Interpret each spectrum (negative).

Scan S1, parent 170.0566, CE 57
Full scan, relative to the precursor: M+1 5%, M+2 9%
71.024   31 C2H3N2O- | 73.040   25 C2H5N2O- | 96.008   42 C4H2NO2- | 98.024   64 C4H4NO2- | 109.040   41 C5H5N2O- | 111.019   99 C4H3N2O2- | 123.946   18 | 152.046   39 C6H6N3O2- | 153.030   34 C6H5N2O3- | 170.056   100 precursor
Assignment: The ion is C6H8N3O3-. Class: Carboxylic acids and derivatives. May be an in-source fragment. Retention 2.1 min.

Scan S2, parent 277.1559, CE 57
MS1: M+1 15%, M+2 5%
79.956   4 | 129.102   31 C6H13N2O- | 147.044   12 C9H7O2- | 164.071   11 C9H10NO2- | 277.156   100 precursor
Assignment: The ion is C15H21N2O3-. Class: Carboxylic acids and derivatives. Retention 2.1 min.

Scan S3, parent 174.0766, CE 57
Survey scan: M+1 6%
62.919   6 | 72.045   100 C3H6NO- | 98.024   5 C4H4NO2- | 98.060   7 C5H8NO- | 112.040   19 C5H6NO2- | 118.050   63 C4H8NO3- | 130.050   7 C5H8NO3- | 130.087   12 C6H12NO2- | 156.067   22 C7H10NO3- | 174.077   47 precursor
Assignment: The ion is C7H12NO4-. Class: Carboxylic acids and derivatives. Retention 2.0 min.

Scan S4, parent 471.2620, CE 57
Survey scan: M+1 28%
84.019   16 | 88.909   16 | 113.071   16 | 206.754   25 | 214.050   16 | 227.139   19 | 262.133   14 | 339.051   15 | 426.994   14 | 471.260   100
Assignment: No confident match or formula. Retention 2.0 min.

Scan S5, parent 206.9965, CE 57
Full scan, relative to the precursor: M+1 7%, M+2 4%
62.921   1 | 69.034   3 | 69.078   1 | 80.964   100 HO3S- | 95.089   1 | 97.029   1 | 125.024   9 C6H5O3- | 184.182   1 | 206.996   4 precursor
Assignment: The ion is C6H7O6S-. Retention 2.1 min.

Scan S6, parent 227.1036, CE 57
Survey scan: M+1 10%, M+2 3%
80.964   23 | 82.029   20 C4H4NO- | 82.960   6 | 112.040   9 C5H6NO2- | 127.087   16 C6H11N2O- | 144.909   9 | 146.905   21 | 156.202   5 | 183.113   62 C9H15N2O2- | 227.104   100 precursor
Assignment: The ion is C10H15N2O4-. Class: Carboxylic acids and derivatives. Retention 2.0 min.

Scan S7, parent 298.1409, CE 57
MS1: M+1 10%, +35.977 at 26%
82.029   4 C4H4NO- | 88.039   69 C3H6NO2- | 127.051   7 C5H7N2O2- | 143.119   4 C7H15N2O- | 166.087   6 C9H12NO2- | 168.030   6 C7H6NO4- | 209.093   24 C10H13N2O3- | 211.096   4 | 254.152   3 | 298.141   100 precursor
Assignment: The ion is C13H20N3O5-. Retention 2.1 min.

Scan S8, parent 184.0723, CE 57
58.029   20 C2H4NO- | 84.008   20 C3H2NO2- | 99.019   23 C3H3N2O2- | 113.035   100 C4H5N2O2- | 125.035   93 C5H5N2O2- | 141.067   16 C6H9N2O2- | 184.073   58 precursor
Assignment: The ion is C7H10N3O3-. Class: Carboxylic acids and derivatives. Retention 2.0 min.

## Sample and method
MS platform: Thermo Q Exactive HF hybrid Orbitrap
Sample: treatment: Amisulpride; material: bacterial growth medium; medium: Brain Heart Infusion; dose: 20 µM; run type: medium control
Data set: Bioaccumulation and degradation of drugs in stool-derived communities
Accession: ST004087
